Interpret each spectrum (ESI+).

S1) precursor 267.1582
85.0652 : 8 "C5H9O+ loss of C10H14O3"; 93.0701 : 7 "C7H9+ loss of C8H14O4"; 95.0493 : 7 "C6H7O+ loss of C9H16O3"; 95.0857 : 11 "C7H11+ loss of C8H12O4"; 99.0442 : 18 "C5H7O2+ loss of C10H16O2";
101.0599 : 12 "C5H9O2+ loss of C10H14O2"; 107.0856 : 9 "C8H11+ loss of C7H12O4"; 109.0649 : 13 "C7H9O+ loss of C8H14O3"; 111.0805 : 10 "C7H11O+ loss of C8H12O3"; 119.0855 : 7 "C9H11+ loss of C6H12O4";
121.1014 : 11; 123.0806 : 16; 125.0597 : 12 "C7H9O2+ loss of C8H14O2"; 125.0961 : 7; 141.0912 : 9 "C8H13O2+ loss of C7H10O2";
145.1010 : 8 "C11H13+ loss of C4H10O4"; 149.0964 : 18 "C10H13O+ loss of C5H10O3"; 163.1121 : 8 "C11H15O+ loss of C4H8O3"; 167.1069 : 15 "C10H15O2+ loss of C5H8O2"; 171.1171 : 9 "C13H15+ loss of C2H8O4";
173.0963 : 12 "C12H13O+ loss of C3H10O3"; 189.1277 : 16 "C13H17O+ loss of C2H6O3"; 191.1069 : 20 "C12H15O2+ loss of C3H8O2"; 207.1382 : 11 "C13H19O2+ loss of C2H4O2"; 209.1176 : 50 "C12H17O3+ loss of C3H6O";
231.1385 : 14 "C15H19O2+ loss of 2 H2O"; 249.1487 : 29 "C15H21O3+ loss of H2O"; 267.1569 : 100 "C15H23O4+ (precursor)"
Result: Ion formula C15H23O4+; adduct and structure open. tR 1.9 min.

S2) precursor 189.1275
69.0339 : 3 "C4H5O+ loss of C9H12"; 81.0701 : 2; 86.0967 : 3; 93.0700 : 2; 95.0856 : 3 "C7H11+ loss of C6H6O";
96.0889 : 4; 105.0701 : 6 "C8H9+ loss of C5H8O"; 107.0857 : 4 "C8H11+ loss of C5H6O"; 119.0856 : 9 "C9H11+ loss of C4H6O"; 123.0806 : 5;
124.0840 : 13; 125.0964 : 3; 131.0858 : 3 "C10H11+ loss of C3H6O"; 133.0648 : 3 "C9H9O+ loss of C4H8"; 133.1012 : 3;
143.0858 : 4 "C11H11+ loss of C2H6O"; 143.1179 : 2; 145.1014 : 20 "C11H13+ loss of C2H4O"; 147.0805 : 4 "C10H11O+ loss of C3H6"; 147.1170 : 17 "C11H15+ loss of C2H2O";
152.0790 : 5; 153.0913 : 3; 156.0937 : 26 "C12H12+•"; 159.1171 : 13 "C12H15+ loss of CH2O"; 171.1170 : 64 "C13H15+ loss of H2O";
172.1200 : 2; 174.1040 : 5; 189.1276 : 100 "C13H17O+ (precursor)"
Result: Ion formula C13H17O+; adduct and structure open. tR 1.9 min.

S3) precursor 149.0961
55.0184 : 2 "C3H3O+ loss of C7H10"; 56.9654 : 3; 57.0341 : 2 "C3H5O+ loss of C7H8"; 69.0340 : 4 "C4H5O+ loss of C6H8"; 73.0651 : 2 "C4H9O+ loss of C6H4";
79.0546 : 3 "C6H7+ loss of C4H6O"; 91.0544 : 15 "C7H7+ loss of C3H6O"; 93.0701 : 13 "C7H9+ loss of C3H4O"; 99.0035 : 3; 103.0543 : 2 "C8H7+ loss of C2H6O";
105.0701 : 20 "C8H9+ loss of C2H4O"; 106.0730 : 2; 107.0493 : 7 "C7H7O+ loss of C3H6"; 107.0857 : 11 "C8H11+ loss of C2H2O"; 109.0651 : 2 "C7H9O+ loss of C3H4";
116.0622 : 4 "C9H8+•"; 119.0857 : 2 "C9H11+ loss of CH2O"; 121.0286 : 2; 121.0650 : 11 "C8H9O+ loss of C2H4"; 121.1013 : 23;
122.0194 : 11; 123.0807 : 3; 129.0700 : 3; 131.0857 : 22 "C10H11+ loss of H2O"; 132.0036 : 2;
132.0889 : 2; 147.0805 : 2; 149.0964 : 100 "C10H13O+ (precursor)"
Result: Ion formula C10H13O+; adduct and structure open. tR 2.0 min.

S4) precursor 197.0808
55.0184 : 2; 73.0288 : 30 "C3H5O2+ loss of C7H8O2"; 95.0492 : 1; 110.0363 : 2; 111.0442 : 2;
119.0492 : 1; 125.0599 : 31 "C7H9O2+ loss of C3H4O2"; 137.0599 : 2; 137.0960 : 1; 149.0600 : 2;
151.0392 : 100 "C8H7O3+ loss of C2H6O"; 151.0748 : 5 "C9H11O2+ loss of CH2O2"; 152.0423 : 2; 179.0705 : 36 "C10H11O3+ loss of H2O"; 182.0576 : 3;
197.0810 : 13 "C10H13O4+ (precursor)"
Result: Ion formula C10H13O4+; adduct and structure open. tR 1.9 min.

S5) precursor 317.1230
61.0289 : 8 "C2H5O2+"; 69.0339 : 8 "C4H5O+"; 81.0338 : 20 "C5H5O+"; 87.0442 : 7 "C4H7O2+"; 91.0391 : 7 "C3H7O3+";
97.0286 : 8 "C5H5O2+"; 102.0915 : 18; 115.0391 : 7 "C5H7O3+"; 153.0548 : 9 "C8H9O3+ loss of C6H12O5"; 167.0704 : 26 "C9H11O3+ loss of C5H10O5";
170.0575 : 14 "C8H10O4+•"; 178.0627 : 19 "C10H10O3+•"; 181.0861 : 9 "C10H13O3+ loss of C4H8O5"; 182.0576 : 27 "C9H10O4+•"; 185.0810 : 27 "C9H13O4+ loss of C5H8O4";
192.0781 : 8; 194.0575 : 100 "C10H10O4+•"; 195.0639 : 10; 197.0810 : 63 "C10H13O4+ loss of C4H8O4"; 209.0811 : 74 "C11H13O4+ loss of C3H8O4";
220.0732 : 7; 221.0810 : 13 "C12H13O4+ loss of C2H8O4"; 223.0967 : 8 "C12H15O4+ loss of C2H6O4"; 227.0918 : 16 "C11H15O5+ loss of C3H6O3"; 235.0966 : 15 "C13H15O4+ loss of CH6O4";
251.0915 : 17 "C13H15O5+ loss of CH6O3"; 263.0914 : 43 "C14H15O5+ loss of 3 H2O"; 281.1018 : 21 "C14H17O6+ loss of 2 H2O"
Result: Ion C14H21O8+, likely [M+H]+ of C14H20O8; structure open. tR 1.8 min.

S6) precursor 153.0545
56.9653 : 6; 65.0390 : 4; 67.0546 : 11 "C5H7+ loss of C3H2O3"; 69.0704 : 3; 71.0495 : 13 "C4H7O+ loss of C4H2O2";
73.0651 : 5; 79.0545 : 12 "C6H7+ loss of C2H2O3"; 81.0338 : 4; 81.0701 : 26 "C6H9+ loss of C2O3"; 83.0493 : 3;
91.0543 : 4; 93.0700 : 21; 95.0130 : 4; 95.0493 : 100 "C6H7O+ loss of C2H2O2"; 97.0649 : 4;
107.0856 : 28; 109.0650 : 6 "C7H9O+ loss of CO2"; 109.1013 : 4; 110.0364 : 20 "C6H6O2+•"; 111.0443 : 22 "C6H7O2+ loss of C2H2O";
111.0806 : 9; 111.9686 : 4; 125.0598 : 65 "C7H9O2+ loss of CO"; 125.0959 : 4; 135.0805 : 10;
135.1169 : 11; 139.0392 : 14 "C7H7O3+ loss of CH2"; 153.0548 : 29 "C8H9O3+ (precursor)"
Result: Ion formula C8H9O3+; adduct and structure open. Possibly formed in the source. tR 1.7 min.

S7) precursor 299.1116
55.0184 : 16 "C3H3O+"; 61.0289 : 9 "C2H5O2+"; 81.0338 : 22 "C5H5O+"; 153.0547 : 15 "C8H9O3+ loss of C6H10O4"; 167.0703 : 8 "C9H11O3+ loss of C5H8O4";
170.0579 : 9; 178.0630 : 12 "C10H10O3+•"; 181.0861 : 9 "C10H13O3+ loss of C4H6O4"; 182.0576 : 20 "C9H10O4+•"; 185.0809 : 31 "C9H13O4+ loss of C5H6O3";
192.0783 : 27 "C11H12O3+•"; 194.0576 : 100 "C10H10O4+•"; 197.0809 : 45 "C10H13O4+ loss of C4H6O3"; 208.0733 : 11 "C11H12O4+•"; 209.0811 : 41 "C11H13O4+ loss of C3H6O3";
220.0733 : 15 "C12H12O4+•"; 221.0813 : 14 "C12H13O4+ loss of C2H6O3"; 223.0557 : 15; 223.0968 : 23 "C12H15O4+ loss of C2H4O3"; 235.0968 : 20 "C13H15O4+ loss of CH2O2 + H2O";
236.0682 : 13 "C12H12O5+•"; 251.0912 : 40 "C13H15O5+ loss of CH4O2"; 259.0652 : 23; 263.0915 : 50 "C14H15O5+ loss of 2 H2O"; 268.0703 : 26;
281.1014 : 12 "C14H17O6+ loss of H2O"; 281.1360 : 16; 299.1106 : 20 "C14H19O7+ (precursor)"
Result: Ion formula C14H19O7+; adduct and structure open. tR 1.7 min.

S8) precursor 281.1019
55.0184 : 8 "C3H3O+"; 81.0338 : 100 "C5H5O+"; 97.0285 : 8 "C5H5O2+ loss of C9H12O4"; 176.0834 : 8; 178.0626 : 9;
181.0859 : 14 "C10H13O3+ loss of C4H4O3"; 185.0810 : 13 "C9H13O4+ loss of C5H4O2"; 191.0704 : 22 "C11H11O3+ loss of C3H6O3"; 192.0781 : 13 "C11H12O3+•"; 195.1017 : 10 "C11H15O3+ loss of C3H2O3";
197.0809 : 8 "C10H13O4+ loss of C4H4O2"; 204.0783 : 29 "C12H12O3+•"; 205.0498 : 8 "C11H9O4+ loss of C3H8O2"; 206.0578 : 11 "C11H10O4+•"; 207.1016 : 8 "C12H15O3+ loss of C2H2O3";
208.0735 : 7; 209.0810 : 17 "C11H13O4+ loss of C3H4O2"; 219.0657 : 16 "C12H11O4+ loss of C2H6O2"; 220.0732 : 18 "C12H12O4+•"; 221.0812 : 61 "C12H13O4+ loss of C2H4O2";
223.0963 : 15 "C12H15O4+ loss of C2H2O2"; 234.0890 : 15 "C13H14O4+•"; 235.0967 : 25 "C13H15O4+ loss of CH2O2"; 248.0678 : 8; 250.0832 : 8;
251.0914 : 10 "C13H15O5+ loss of CH2O"; 263.0915 : 93 "C14H15O5+ loss of H2O"; 281.1015 : 18 "C14H17O6+ (precursor)"
Result: Ion formula C14H17O6+; adduct and structure open. tR 1.8 min.

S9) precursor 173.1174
55.0184 : 6 "C3H3O+ loss of C6H14O2"; 67.0546 : 2; 69.0339 : 2; 71.0495 : 15 "C4H7O+ loss of C5H10O2"; 81.0702 : 3;
85.0650 : 4 "C5H9O+ loss of C4H8O2"; 93.0700 : 2; 95.0496 : 1; 95.0857 : 4; 97.0650 : 100 "C6H9O+ loss of C3H8O2";
98.0682 : 3; 108.0890 : 1; 109.0650 : 2; 109.1013 : 3; 111.0805 : 3;
113.0598 : 6 "C6H9O2+ loss of C3H8O"; 119.0857 : 1; 122.0194 : 7; 127.0754 : 1; 132.0036 : 2;
137.0963 : 4 "C9H13O+ loss of 2 H2O"; 141.0912 : 1; 150.0144 : 10; 154.0945 : 1; 155.1069 : 12 "C9H15O2+ loss of H2O";
173.1183 : 2 "C9H17O3+ (precursor)"
Result: Ion formula C9H17O3+; adduct and structure open. tR 1.8 min.

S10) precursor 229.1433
71.0496 : 5 "C4H7O+ loss of C8H14O3"; 85.0650 : 3; 93.0700 : 5 "C7H9+ loss of C5H12O4"; 95.0493 : 100 "C6H7O+ loss of C6H14O3"; 95.0857 : 6 "C7H11+ loss of C5H10O4";
96.0526 : 3; 99.0442 : 40 "C5H7O2+ loss of C7H14O2"; 107.0856 : 3; 109.0650 : 13 "C7H9O+ loss of C5H12O3"; 109.1016 : 2;
111.0806 : 3; 119.0858 : 2; 123.0805 : 3; 129.0548 : 2; 133.1013 : 4;
135.0806 : 12 "C9H11O+ loss of C3H10O3"; 147.0807 : 3; 151.0760 : 2; 151.1122 : 5 "C10H15O+ loss of C2H6O3"; 153.0912 : 32 "C9H13O2+ loss of C3H8O2";
165.0915 : 2; 167.1070 : 2; 169.1226 : 11 "C10H17O2+ loss of C2H4O2"; 175.1122 : 2; 193.0859 : 2;
193.1224 : 3; 195.1017 : 6 "C11H15O3+ loss of CH6O"; 211.1331 : 3
Result: Ion C12H21O4+, likely [M+H]+ of C12H20O4; structure open. tR 1.7 min.

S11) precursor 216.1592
71.0494 : 4; 81.0701 : 4 "C6H9+ loss of C5H13NO3"; 86.0602 : 40 "C4H8NO+ loss of C7H14O2"; 87.0442 : 28 "C4H7O2+ loss of C7H15NO"; 93.0700 : 3;
95.0492 : 7 "C6H7O+ loss of C5H15NO2"; 95.0856 : 10 "C7H11+ loss of C4H11NO3"; 97.0649 : 3; 98.0601 : 8 "C5H8NO+ loss of C6H14O2"; 99.0442 : 5 "C5H7O2+ loss of C6H15NO";
100.0757 : 2; 107.0855 : 3; 109.0648 : 2; 111.0806 : 10 "C7H11O+ loss of C4H11NO2"; 130.1228 : 14 "C7H16NO+ loss of C4H6O2";
135.0805 : 6 "C9H11O+ loss of C2H11NO2"; 139.0755 : 12 "C8H11O2+ loss of C3H11NO"; 151.0755 : 2; 153.0912 : 4; 155.1069 : 4;
163.0755 : 7; 181.0861 : 51; 182.0894 : 2; 197.1171 : 2; 198.1490 : 100 "C11H20NO2+ loss of H2O";
199.0965 : 13; 199.1525 : 4; 216.1595 : 28 "C11H22NO3+ (precursor)"
Result: Ion C11H22NO3+, likely [M+H]+ of C11H21NO3; structure open. tR 1.9 min.

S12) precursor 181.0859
56.9654 : 8; 71.0495 : 8 "C4H7O+ loss of C6H6O2"; 79.0545 : 9 "C6H7+ loss of C4H6O3"; 83.0493 : 7 "C5H7O+ loss of C5H6O2"; 91.0544 : 7 "C7H7+ loss of C3H6O3";
93.0700 : 27 "C7H9+ loss of C3H4O3"; 95.0492 : 45 "C6H7O+ loss of C4H6O2"; 97.0648 : 8 "C6H9O+ loss of C4H4O2"; 99.0442 : 38 "C5H7O2+ loss of C5H6O"; 107.0491 : 7 "C7H7O+ loss of C3H6O2";
107.0856 : 19 "C8H11+ loss of C2H2O3"; 109.0649 : 6 "C7H9O+ loss of C3H4O2"; 111.0806 : 15 "C7H11O+ loss of C3H2O2"; 117.0700 : 10 "C9H9+ loss of CH2O2 + H2O"; 121.0285 : 100 "C7H5O2+ loss of C3H8O";
121.0649 : 25 "C8H9O+ loss of C2H4O2"; 121.1012 : 12; 123.0443 : 9 "C7H7O2+ loss of C3H6O"; 123.0806 : 20; 135.0805 : 67 "C9H11O+ loss of CH2O2";
136.0757 : 8; 137.0362 : 7; 139.0755 : 11 "C8H11O2+ loss of C2H2O"; 153.0912 : 15 "C9H13O2+ loss of CO"; 163.0756 : 98 "C10H11O2+ loss of H2O";
163.1118 : 6; 164.1071 : 9; 181.0861 : 73 "C10H13O3+ (precursor)"
Result: Ion formula C10H13O3+; adduct and structure open. tR 1.8 min.

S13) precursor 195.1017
79.0546 : 6 "C6H7+ loss of C5H8O3"; 87.0442 : 7 "C4H7O2+ loss of C7H8O"; 91.0544 : 5 "C7H7+ loss of C4H8O3"; 93.0701 : 5 "C7H9+ loss of C4H6O3"; 95.0492 : 7 "C6H7O+ loss of C5H8O2";
103.0543 : 5 "C8H7+ loss of C3H8O3"; 105.0700 : 9 "C8H9+ loss of C3H6O3"; 107.0492 : 100 "C7H7O+ loss of C4H8O2"; 107.0857 : 7 "C8H11+ loss of C3H4O3"; 108.0444 : 5;
113.9638 : 5; 115.0546 : 4 "C9H7+ loss of C2H8O3"; 117.0701 : 5 "C9H9+ loss of C2H6O3"; 125.0598 : 6 "C7H9O2+ loss of C4H6O"; 135.0442 : 9 "C8H7O2+ loss of C3H8O";
135.0805 : 43 "C9H11O+ loss of C2H4O2"; 137.0961 : 4; 138.0667 : 5; 143.0540 : 9; 149.0963 : 5 "C10H13O+ loss of CH2O2";
152.0595 : 11; 153.0549 : 4 "C8H9O3+ loss of C3H6"; 154.0627 : 7; 163.0756 : 62 "C10H11O2+ loss of CH4O"; 166.0863 : 7;
167.0705 : 57 "C9H11O3+ loss of C2H4"; 180.0785 : 11 "C10H12O3+•"; 195.1020 : 75 "C11H15O3+ (precursor)"
Result: Ion formula C11H15O3+; adduct and structure open. tR 1.9 min.

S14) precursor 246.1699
71.0495 : 7 "C4H7O+ loss of C8H17NO3"; 81.0701 : 5 "C6H9+ loss of C6H15NO4"; 86.0967 : 5; 93.0700 : 8 "C7H9+ loss of C5H15NO4"; 95.0493 : 65 "C6H7O+ loss of C6H17NO3";
95.0856 : 11 "C7H11+ loss of C5H13NO4"; 99.0442 : 100 "C5H7O2+ loss of C7H17NO2"; 101.0598 : 3; 107.0857 : 4 "C8H11+ loss of C4H13NO4"; 109.0649 : 38 "C7H9O+ loss of C5H15NO3";
109.1013 : 3; 111.0805 : 4; 123.0807 : 3; 132.1019 : 3; 133.1012 : 11;
135.0806 : 18 "C9H11O+ loss of C3H13NO3"; 151.1119 : 37 "C10H15O+ loss of C2H9NO3"; 153.0912 : 70 "C9H13O2+ loss of C3H11NO2"; 154.0951 : 3; 167.1068 : 3;
169.1225 : 53 "C10H17O2+ loss of C2H7NO2"; 175.1118 : 7 "C12H15O+ loss of H9NO3"; 193.1226 : 12 "C12H17O2+ loss of 2 H2O + NH3"; 209.1178 : 4; 211.1331 : 84 "C12H19O3+ loss of H2O + NH3";
212.1366 : 5; 228.1963 : 3; 229.1438 : 10 "C12H21O4+ loss of NH3"
Result: Ion formula C12H24NO4+; adduct and structure open. tR 1.9 min.

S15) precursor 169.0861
67.0546 : 5 "C5H7+ loss of C4H6O3"; 71.0495 : 5 "C4H7O+ loss of C5H6O2"; 79.0545 : 13 "C6H7+ loss of C3H6O3"; 81.0338 : 4 "C5H5O+ loss of C4H8O2"; 81.0701 : 13 "C6H9+ loss of C3H4O3";
95.0491 : 3; 95.0857 : 52 "C7H11+ loss of C2H2O3"; 97.0649 : 7 "C6H9O+ loss of C3H4O2"; 99.0442 : 21 "C5H7O2+ loss of C4H6O"; 105.0700 : 13 "C8H9+ loss of CH2O2 + H2O";
109.0285 : 17 "C6H5O2+ loss of C3H8O"; 109.0649 : 9 "C7H9O+ loss of C2H4O2"; 111.0441 : 8 "C6H7O2+ loss of C3H6O"; 111.0806 : 3; 113.0597 : 3;
123.0805 : 100; 124.0838 : 4; 125.0599 : 11 "C7H9O2+ loss of C2H4O"; 126.0312 : 11 "C6H6O3+•"; 127.0755 : 3;
133.0649 : 3; 138.0621 : 5; 141.0547 : 52 "C7H9O3+ loss of C2H4"; 141.0910 : 6 "C8H13O2+ loss of CO"; 143.0706 : 3;
151.0755 : 26 "C9H11O2+ loss of H2O"; 154.0262 : 3; 169.0862 : 20 "C9H13O3+ (precursor)"
Result: Ion formula C9H13O3+; adduct and structure open. tR 1.9 min.

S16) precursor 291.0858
95.0493 : 2 "C6H7O+ loss of C9H8O5"; 119.0494 : 2 "C8H7O+ loss of C7H8O5"; 123.0442 : 52 "C7H7O2+ loss of C8H8O4"; 124.0476 : 2; 127.0393 : 1 "C6H7O3+ loss of C9H8O3";
139.0391 : 100 "C7H7O3+ loss of C8H8O3"; 140.0424 : 3; 143.0491 : 1 "C10H7O+ loss of C5H8O5"; 147.0442 : 19 "C9H7O2+ loss of C6H8O4"; 151.0393 : 2 "C8H7O3+ loss of C7H8O3";
161.0599 : 5 "C10H9O2+ loss of C5H6O4"; 163.0393 : 2 "C9H7O3+ loss of C6H8O3"; 165.0549 : 17 "C9H9O3+ loss of C6H6O3"; 169.0497 : 2 "C8H9O4+ loss of C7H6O2"; 179.0705 : 3 "C10H11O3+ loss of C5H4O3";
181.0499 : 1 "C9H9O4+ loss of C6H6O2"; 189.0549 : 1 "C11H9O3+ loss of C4H6O3"; 207.0654 : 9 "C11H11O4+ loss of C4H4O2"; 249.0759 : 1 "C13H13O5+ loss of C2H2O"; 273.0752 : 1 "C15H13O5+ loss of H2O";
291.0867 : 4 "C15H15O6+ (precursor)"
Result: C15H14O6, seen as [M+H]+. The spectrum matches epicatechin, Oc1cc(O)cc2c1CC(O)C(c1ccc(O)c(O)c1)O2 (MSI level 2). The isomer 3`,4,4`,5,7-Pentahydroxyflavan (Oc1cc(O)c2c(c1)OC(c1ccc(O)c(O)c1)CC2O) fits about as well. Belongs to Flavonoids. tR 1.7 min.

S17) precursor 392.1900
57.0705 : 12 "C4H9+"; 70.0657 : 2; 71.0860 : 15 "C5H11+"; 85.0287 : 4 "C4H5O2+"; 86.0964 : 2;
95.0857 : 1; 97.0284 : 1; 105.0697 : 1; 107.0494 : 4 "C7H7O+"; 116.0708 : 3;
123.0806 : 1; 135.0807 : 4; 136.0758 : 2; 149.0236 : 100 "C8H5O3+"; 149.0965 : 1;
150.0269 : 13; 151.0392 : 2; 163.0757 : 9 "C10H11O2+"; 167.0338 : 11 "C8H7O4+"; 167.0705 : 9 "C9H11O3+";
192.0779 : 3; 195.1017 : 70 "C11H15O3+ loss of C6H15NO6"; 196.1047 : 4; 213.1125 : 5 "C11H17O4+ loss of C6H13NO5"; 216.0888 : 3;
300.1078 : 3; 356.2080 : 3; 374.2179 : 3
Result: Ion C17H30NO9+, likely [M+NH4]+ of C17H26O9; structure open. tR 1.9 min.
Structure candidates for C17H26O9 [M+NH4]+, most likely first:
CCC(O)c1cc(OC)c(OC2OC(CO)C(O)C(O)C2O)c(OC)c1 0.26
something else 0.74

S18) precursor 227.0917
55.0184 : 5 "C3H3O+ loss of C8H12O4"; 73.0288 : 44 "C3H5O2+ loss of C8H10O3"; 93.0700 : 3; 95.0492 : 4 "C6H7O+ loss of C5H8O4"; 95.0857 : 7 "C7H11+ loss of C4H4O5";
96.0890 : 5; 107.0856 : 2; 109.0650 : 3; 121.1013 : 3; 123.0442 : 11 "C7H7O2+ loss of C4H8O3";
123.0805 : 5; 124.0841 : 2; 125.0961 : 3; 140.0469 : 47 "C7H8O3+•"; 149.0963 : 4;
155.0705 : 85 "C8H11O3+ loss of C3H4O2"; 156.0739 : 3; 167.0705 : 7 "C9H11O3+ loss of C2H4O2"; 171.0654 : 3; 173.0813 : 3;
177.0547 : 2; 179.0705 : 2; 181.0498 : 100 "C9H9O4+ loss of C2H6O"; 182.0531 : 3; 209.0811 : 27 "C11H13O4+ loss of H2O";
209.1173 : 2; 209.1540 : 2; 227.0918 : 20 "C11H15O5+ (precursor)"
Result: Ion C11H15O5+, likely [M+H]+ of C11H14O5; structure open. Likely class: Organooxygen compounds. tR 2.0 min.
Structure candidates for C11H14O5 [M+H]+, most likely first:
COc1cc(C(=O)CCO)cc(OC)c1O 0.44
COc1cc(C(=O)CCO)cc(CO)c1O 0.03
something else 0.53

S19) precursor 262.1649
55.0548 : 5 "C4H7+"; 81.0702 : 46 "C6H9+ loss of C6H15NO5"; 83.0494 : 6 "C5H7O+ loss of C7H17NO4"; 99.0441 : 9 "C5H7O2+ loss of C7H17NO3"; 101.0599 : 20 "C5H9O2+ loss of C7H15NO3";
107.0858 : 6 "C8H11+ loss of C4H13NO5"; 111.0805 : 8 "C7H11O+ loss of C5H13NO4"; 119.0858 : 6 "C9H11+ loss of C3H13NO5"; 121.0649 : 5 "C8H9O+ loss of C4H15NO4"; 121.1013 : 8;
123.0801 : 7; 127.0756 : 6 "C7H11O2+ loss of C5H13NO3"; 129.0547 : 16 "C6H9O3+ loss of C6H15NO2"; 137.0962 : 7 "C9H13O+ loss of C3H11NO4"; 139.0756 : 11 "C8H11O2+ loss of C4H13NO3";
145.1011 : 6 "C11H13+ loss of CH11NO5"; 149.0963 : 17 "C10H13O+ loss of C2H11NO4"; 151.1117 : 9 "C10H15O+ loss of C2H9NO4"; 163.1120 : 24 "C11H15O+ loss of CH9NO4"; 167.1069 : 56 "C10H15O2+ loss of C2H9NO3";
179.1067 : 26 "C11H15O2+ loss of CH9NO3"; 181.1225 : 17 "C11H17O2+ loss of CH7NO3"; 191.1067 : 32 "C12H15O2+ loss of H9NO3"; 197.1173 : 47 "C11H17O3+ loss of CH7NO2"; 209.1175 : 100 "C12H17O3+ loss of 2 H2O + NH3";
227.1282 : 49 "C12H19O4+ loss of H2O + NH3"; 245.1385 : 90 "C12H21O5+ loss of NH3"; 246.1422 : 5
Result: Ion C12H24NO5+, likely [M+NH4]+ of C12H20O5; structure open. tR 1.9 min.

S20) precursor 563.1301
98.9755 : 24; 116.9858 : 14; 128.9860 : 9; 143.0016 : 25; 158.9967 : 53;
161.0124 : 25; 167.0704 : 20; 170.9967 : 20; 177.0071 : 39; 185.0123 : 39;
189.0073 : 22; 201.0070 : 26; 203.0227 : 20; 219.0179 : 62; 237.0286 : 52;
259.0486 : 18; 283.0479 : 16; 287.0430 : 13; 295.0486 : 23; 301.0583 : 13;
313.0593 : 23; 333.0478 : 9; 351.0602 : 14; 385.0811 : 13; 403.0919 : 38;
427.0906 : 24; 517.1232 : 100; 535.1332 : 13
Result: No confident match or formula. tR 1.8 min.

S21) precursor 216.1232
67.0552 : 1; 71.0494 : 3; 81.0701 : 2; 83.0498 : 1; 86.0602 : 22;
87.0442 : 16 "C4H7O2+ loss of C6H11NO2"; 93.0700 : 4; 95.0493 : 12 "C6H7O+ loss of C4H11NO3"; 95.0857 : 5 "C7H11+ loss of C3H7NO4"; 97.0650 : 4;
98.0601 : 5; 99.0442 : 9 "C5H7O2+ loss of C5H11NO2"; 100.0757 : 2; 107.0857 : 2; 111.0805 : 9 "C7H11O+ loss of C3H7NO3";
121.0648 : 2; 130.1227 : 7; 135.0805 : 10 "C9H11O+ loss of CH7NO3"; 139.0755 : 11 "C8H11O2+ loss of C2H7NO2"; 153.0912 : 5 "C9H13O2+ loss of CH5NO2";
163.0755 : 14 "C10H11O2+ loss of 2 H2O + NH3"; 179.1066 : 1; 181.0861 : 100 "C10H13O3+ loss of H2O + NH3"; 182.0894 : 4; 197.1181 : 1;
198.1489 : 53; 199.0965 : 24 "C10H15O4+ loss of NH3"; 199.1511 : 2
Result: Ion formula C10H18NO4+; adduct and structure open. tR 1.9 min.

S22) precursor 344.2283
86.0967 : 1; 87.0442 : 3; 89.0599 : 100 "C4H9O2+ from *CCOCCO"; 107.0705 : 2; 116.0708 : 1;
123.0442 : 2; 131.0702 : 1; 133.0860 : 64; 134.0894 : 2; 165.0555 : 1;
177.1124 : 16 "C8H17O4+ from *CCOCCOCCOCCO"; 181.0497 : 4; 185.0807 : 1; 191.0705 : 1; 193.0493 : 3;
221.1386 : 2; 239.1491 : 3; 283.1752 : 2; 313.1070 : 2; 327.2014 : 27 "C14H31O8+ loss of NH3";
328.2052 : 1
Result: heptaethylene glycol, OCCOCCOCCOCCOCCOCCOCCO; C14H30O8, [M+NH4]+. No standard was run. Likely class: Organooxygen compounds. tR 1.8 min.
Structure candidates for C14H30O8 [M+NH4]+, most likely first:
heptaethylene glycol, OCCOCCOCCOCCOCCOCCOCCO 0.96
something else 0.04

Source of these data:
Source: Homo sapiens
Instrument: Q Exactive
Extract: ethanol-water (9:1)
Clinical group: healthy
Method: C18 positive ESI, Q Exactive
Material: nasal cavity
Study: Amerindians UrbanizationGradient
Tags: feces, urine, skin, urban
